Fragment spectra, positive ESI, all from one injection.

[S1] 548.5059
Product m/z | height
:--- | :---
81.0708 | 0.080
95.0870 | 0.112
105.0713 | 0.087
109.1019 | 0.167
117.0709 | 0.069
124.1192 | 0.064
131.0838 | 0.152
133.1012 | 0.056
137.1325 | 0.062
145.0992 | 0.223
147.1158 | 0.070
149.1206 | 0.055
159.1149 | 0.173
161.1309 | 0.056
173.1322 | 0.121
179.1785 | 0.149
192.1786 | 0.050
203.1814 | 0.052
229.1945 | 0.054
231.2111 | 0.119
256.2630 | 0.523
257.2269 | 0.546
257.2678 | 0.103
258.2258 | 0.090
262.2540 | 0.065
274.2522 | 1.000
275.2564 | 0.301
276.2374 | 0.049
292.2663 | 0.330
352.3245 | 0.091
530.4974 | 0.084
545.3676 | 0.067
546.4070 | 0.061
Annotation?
Likely formula C35H65NO3 ([M+H]+, ion C35H66NO3+). Likely class: Sphingolipids. RT 10.9 min.
Fragment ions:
- 274.2522 C19H32N+
- 262.2540 C18H32N+
- 257.2269 C19H29+
- 256.2630 C16H34NO+
- 231.2111 C17H27+
- 229.1945 C17H25+
- 179.1785 C13H23+
- 173.1322 C13H17+
- 137.1325 C10H17+
- 133.1012 C10H13+
- 109.1019 C8H13+
- 81.0708 C6H9+

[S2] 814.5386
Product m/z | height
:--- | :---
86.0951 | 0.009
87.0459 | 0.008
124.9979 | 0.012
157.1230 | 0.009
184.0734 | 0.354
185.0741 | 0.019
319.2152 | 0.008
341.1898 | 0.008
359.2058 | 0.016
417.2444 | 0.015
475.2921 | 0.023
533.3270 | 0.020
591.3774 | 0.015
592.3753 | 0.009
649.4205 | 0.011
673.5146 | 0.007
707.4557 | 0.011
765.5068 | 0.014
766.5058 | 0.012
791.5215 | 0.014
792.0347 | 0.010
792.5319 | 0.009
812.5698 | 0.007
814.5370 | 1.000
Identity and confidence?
Precursor ion composition C47H77NO8P+; no structure assigned. RT 10.6 min.
Fragment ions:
- 814.5370 precursor
- 533.3270 C34H45O5+

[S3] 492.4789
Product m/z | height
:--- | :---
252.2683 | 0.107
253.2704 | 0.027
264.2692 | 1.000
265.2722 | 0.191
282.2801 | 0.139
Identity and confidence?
ceramide; Cer 18:1;O2/14:0; C32H63NO3; [M+H-H2O]+. RT 10.8 min.
Fragment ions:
- 282.2801 C18H36NO+
- 264.2692 C18H34N+
- 252.2683 C17H34N+

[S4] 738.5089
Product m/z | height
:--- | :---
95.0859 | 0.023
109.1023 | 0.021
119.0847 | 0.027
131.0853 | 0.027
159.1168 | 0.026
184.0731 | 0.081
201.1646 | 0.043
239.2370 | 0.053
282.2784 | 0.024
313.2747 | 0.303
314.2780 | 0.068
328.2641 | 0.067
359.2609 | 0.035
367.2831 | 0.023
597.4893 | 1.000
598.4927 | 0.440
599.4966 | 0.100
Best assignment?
Ion formula C41H73NO8P+; adduct and structure open. Likely class: Glycerophospholipids. RT 10.5 min.
Fragment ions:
- 597.4893 C39H65O4+ (C2H8NO4P lost)
- 328.2641 C22H34NO+
- 313.2747 C19H37O3+
- 239.2370 C16H31O+
- 201.1646 C15H21+

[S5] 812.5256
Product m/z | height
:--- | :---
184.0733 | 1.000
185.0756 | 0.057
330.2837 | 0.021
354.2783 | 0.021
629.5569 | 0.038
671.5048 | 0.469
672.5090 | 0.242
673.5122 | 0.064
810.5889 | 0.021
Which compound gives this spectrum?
Ion formula C47H75NO8P+; adduct and structure open. Likely class: Glycerophospholipids. RT 10.0 min.
Fragment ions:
- 671.5048 C45H67O4+ (C2H8NO4P lost)

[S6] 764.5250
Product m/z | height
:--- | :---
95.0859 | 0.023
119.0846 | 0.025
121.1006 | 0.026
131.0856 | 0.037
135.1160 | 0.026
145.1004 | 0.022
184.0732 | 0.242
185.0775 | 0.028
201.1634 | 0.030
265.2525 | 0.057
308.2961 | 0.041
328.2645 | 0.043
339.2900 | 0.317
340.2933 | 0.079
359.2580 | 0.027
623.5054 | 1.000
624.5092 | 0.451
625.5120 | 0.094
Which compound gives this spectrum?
Ion formula C43H75NO8P+; adduct and structure open. Likely class: Glycerophospholipids. RT 10.6 min.
Fragment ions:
- 623.5054 C41H67O4+ (C2H8NO4P lost)
- 339.2900 C21H39O3+
- 328.2645 C22H34NO+
- 308.2961 C20H38NO+
- 265.2525 C18H33O+

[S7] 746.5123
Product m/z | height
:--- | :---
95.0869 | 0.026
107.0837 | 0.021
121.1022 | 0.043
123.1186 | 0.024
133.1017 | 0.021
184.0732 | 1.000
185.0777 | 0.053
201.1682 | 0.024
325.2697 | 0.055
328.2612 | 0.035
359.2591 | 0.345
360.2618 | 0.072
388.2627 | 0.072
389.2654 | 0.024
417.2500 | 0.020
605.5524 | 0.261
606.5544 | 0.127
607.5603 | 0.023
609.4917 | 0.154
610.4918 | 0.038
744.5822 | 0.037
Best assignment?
Ion formula C43H73NO7P+; adduct and structure open. Likely class: Glycerophospholipids. RT 10.3 min.
Fragment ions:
- 359.2591 C23H35O3+

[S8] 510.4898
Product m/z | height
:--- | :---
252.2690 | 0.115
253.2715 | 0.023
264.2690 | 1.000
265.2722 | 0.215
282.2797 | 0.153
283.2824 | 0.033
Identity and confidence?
[M+H]+ of Cer 18:1;O2/14:0, C32H63NO3 (rule-based lipid annotation). RT 10.8 min.
Fragment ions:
- 282.2797 C18H36NO+
- 264.2690 C18H34N+
- 252.2690 C17H34N+

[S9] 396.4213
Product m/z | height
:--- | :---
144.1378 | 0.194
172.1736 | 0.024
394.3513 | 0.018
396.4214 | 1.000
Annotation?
Ion formula C26H54NO+; adduct and structure open. RT 10.9 min.
Fragment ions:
- 396.4214 precursor
- 144.1378 C8H18NO+
Chance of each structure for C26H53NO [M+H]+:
- N-octadecyloctanamide, CCCCCCCCCCCCCCCCCCNC(=O)CCCCCCC (27%)
- 2,3-dimethyl-N-octadecylhexanamide, CCCCCCCCCCCCCCCCCCNC(=O)C(C)C(C)CCC (7%)
- 2-ethyl-N-octadecylhexanamide, CCCCCCCCCCCCCCCCCCNC(=O)C(CC)CCCC (4%)
- not listed (62%)

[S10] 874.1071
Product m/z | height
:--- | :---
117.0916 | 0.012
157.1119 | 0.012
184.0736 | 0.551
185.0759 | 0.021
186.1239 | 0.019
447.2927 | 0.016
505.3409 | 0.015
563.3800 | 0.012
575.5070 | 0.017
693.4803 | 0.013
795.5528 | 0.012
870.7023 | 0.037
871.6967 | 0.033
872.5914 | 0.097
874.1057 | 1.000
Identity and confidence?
Not annotated. RT 10.7 min.

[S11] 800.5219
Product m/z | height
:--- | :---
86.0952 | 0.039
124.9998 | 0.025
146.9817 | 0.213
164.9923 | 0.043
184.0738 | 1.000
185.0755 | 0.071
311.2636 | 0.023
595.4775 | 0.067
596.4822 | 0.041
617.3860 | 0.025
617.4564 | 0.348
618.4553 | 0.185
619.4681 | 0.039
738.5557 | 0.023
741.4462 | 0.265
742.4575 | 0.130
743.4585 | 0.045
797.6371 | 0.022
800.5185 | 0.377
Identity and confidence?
Ion formula C44H76NNaO8P+; adduct and structure open. Likely class: Glycerophospholipids. RT 10.2 min.
Fragment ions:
- 800.5185 precursor
- 742.4575 C41H68NaO8P+•
- 741.4462 C41H67NaO8P+ (C3H9N lost)
- 164.9923 C2H7NaO5P+
- 146.9817 C2H5NaO4P+

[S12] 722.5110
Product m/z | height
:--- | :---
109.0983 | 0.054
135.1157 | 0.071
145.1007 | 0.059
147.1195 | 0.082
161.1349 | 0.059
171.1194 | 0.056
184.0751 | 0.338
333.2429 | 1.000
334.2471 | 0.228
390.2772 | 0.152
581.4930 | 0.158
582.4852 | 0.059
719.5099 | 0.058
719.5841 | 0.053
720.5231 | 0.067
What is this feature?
Ion formula C41H73NO7P+; adduct and structure open. Likely class: Glycerophospholipids. RT 10.7 min.
Fragment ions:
- 581.4930 C39H65O3+ (C2H8NO4P lost)
- 333.2429 C21H33O3+
- 145.1007 C11H13+

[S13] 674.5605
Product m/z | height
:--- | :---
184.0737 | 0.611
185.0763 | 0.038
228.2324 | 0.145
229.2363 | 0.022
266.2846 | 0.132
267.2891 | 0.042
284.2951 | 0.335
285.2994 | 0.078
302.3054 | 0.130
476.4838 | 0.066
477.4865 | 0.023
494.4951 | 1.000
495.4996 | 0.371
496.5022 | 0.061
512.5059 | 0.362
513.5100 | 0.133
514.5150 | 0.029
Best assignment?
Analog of HexCer 34:0;O2; mass difference -28.0313, -C2H4. Likely C38H75NO8, observed as [M+H]+. Likely change: C2H4 fewer (chain two carbons shorter). The scaffold is a hypothesis. RT 10.1 min.
Fragment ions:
- 494.4951 C32H64NO2+ (C6H12O6 lost)
- 476.4838 C32H62NO+ (C6H14O7 lost)
- 302.3054 C18H40NO2+
- 284.2951 C18H38NO+
- 266.2846 C18H36N+
- 228.2324 C14H30NO+

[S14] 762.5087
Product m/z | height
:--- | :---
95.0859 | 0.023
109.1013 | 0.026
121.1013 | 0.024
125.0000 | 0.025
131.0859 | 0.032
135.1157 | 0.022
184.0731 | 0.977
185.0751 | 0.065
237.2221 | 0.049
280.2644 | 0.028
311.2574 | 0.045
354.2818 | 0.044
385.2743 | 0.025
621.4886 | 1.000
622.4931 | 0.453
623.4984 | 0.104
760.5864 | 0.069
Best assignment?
Ion formula C43H73NO8P+; adduct and structure open. Likely class: Glycerophospholipids. RT 10.1 min.
Fragment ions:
- 621.4886 C41H65O4+ (C2H8NO4P lost)
- 311.2574 C19H35O3+
- 237.2221 C16H29O+

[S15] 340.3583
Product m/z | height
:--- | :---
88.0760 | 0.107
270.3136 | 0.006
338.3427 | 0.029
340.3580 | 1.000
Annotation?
Likely formula C22H45NO ([M+H]+, ion C22H46NO+). RT 10.0 min.
Fragment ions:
- 340.3580 precursor
- 88.0760 C4H10NO+
Chance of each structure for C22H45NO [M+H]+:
- N-octadecylbutanamide, CCCCCCCCCCCCCCCCCCNC(=O)CCC (11%)
- 4-octadecylmorpholine, CCCCCCCCCCCCCCCCCCN1CCOCC1 (6%)
- 2-methyl-N-octadecylpropanamide, CCCCCCCCCCCCCCCCCCNC(=O)C(C)C (3%)
- not listed (80%)

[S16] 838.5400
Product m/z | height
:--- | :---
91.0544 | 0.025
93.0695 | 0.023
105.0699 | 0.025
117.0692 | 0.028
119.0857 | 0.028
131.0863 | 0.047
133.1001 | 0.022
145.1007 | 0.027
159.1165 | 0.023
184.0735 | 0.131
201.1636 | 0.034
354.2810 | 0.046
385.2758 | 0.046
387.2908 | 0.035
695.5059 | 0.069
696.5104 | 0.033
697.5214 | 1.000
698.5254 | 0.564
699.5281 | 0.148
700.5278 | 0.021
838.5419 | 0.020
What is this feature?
Ion formula C49H77NO8P+; adduct and structure open. Likely class: Glycerophospholipids. RT 10.2 min.
Fragment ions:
- 838.5419 precursor
- 698.5254 C43H73NO4P+ (C6H4O4 lost)
- 697.5214 C47H69O4+ (C2H8NO4P lost)
- 695.5059 C47H67O4+ (C2H10NO4P lost)
- 354.2810 C24H36NO+
- 131.0863 C10H11+

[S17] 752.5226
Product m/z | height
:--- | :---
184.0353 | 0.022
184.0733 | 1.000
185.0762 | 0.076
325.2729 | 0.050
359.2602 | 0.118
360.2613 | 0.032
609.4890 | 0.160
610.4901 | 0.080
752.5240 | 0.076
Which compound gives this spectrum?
PC 34:5, C42H74NO8P, [M+H]+; phosphatidylcholine by its class-specific fragments. Only the total of carbons and double bonds is known. RT 10.3 min.
Fragment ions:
- 752.5240 precursor
- 325.2729 C20H37O3+

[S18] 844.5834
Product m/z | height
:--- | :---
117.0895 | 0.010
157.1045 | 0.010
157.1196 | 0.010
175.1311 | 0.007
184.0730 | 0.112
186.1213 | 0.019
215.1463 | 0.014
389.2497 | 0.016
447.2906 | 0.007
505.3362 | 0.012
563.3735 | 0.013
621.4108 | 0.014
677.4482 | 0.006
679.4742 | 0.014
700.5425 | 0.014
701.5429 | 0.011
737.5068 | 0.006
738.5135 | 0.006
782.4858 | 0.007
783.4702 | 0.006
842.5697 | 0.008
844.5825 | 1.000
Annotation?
Precursor ion composition C49H83NO8P+; no structure assigned. RT 10.5 min.
Fragment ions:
- 844.5825 precursor
- 700.5425 C43H75NO4P+ (C6H8O4 lost)
- 679.4742 C46H63O4+ (C3H20NO4P lost)
- 447.2906 C30H39O3+
- 389.2497 C27H33O2+

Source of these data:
Source given for the study: food metagenome
MS platform: maXis
Extract: ethanol
Method: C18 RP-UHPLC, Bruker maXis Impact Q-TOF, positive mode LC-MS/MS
Material: food and beverage
Study: Global Foodomics dataset 3500
Accession: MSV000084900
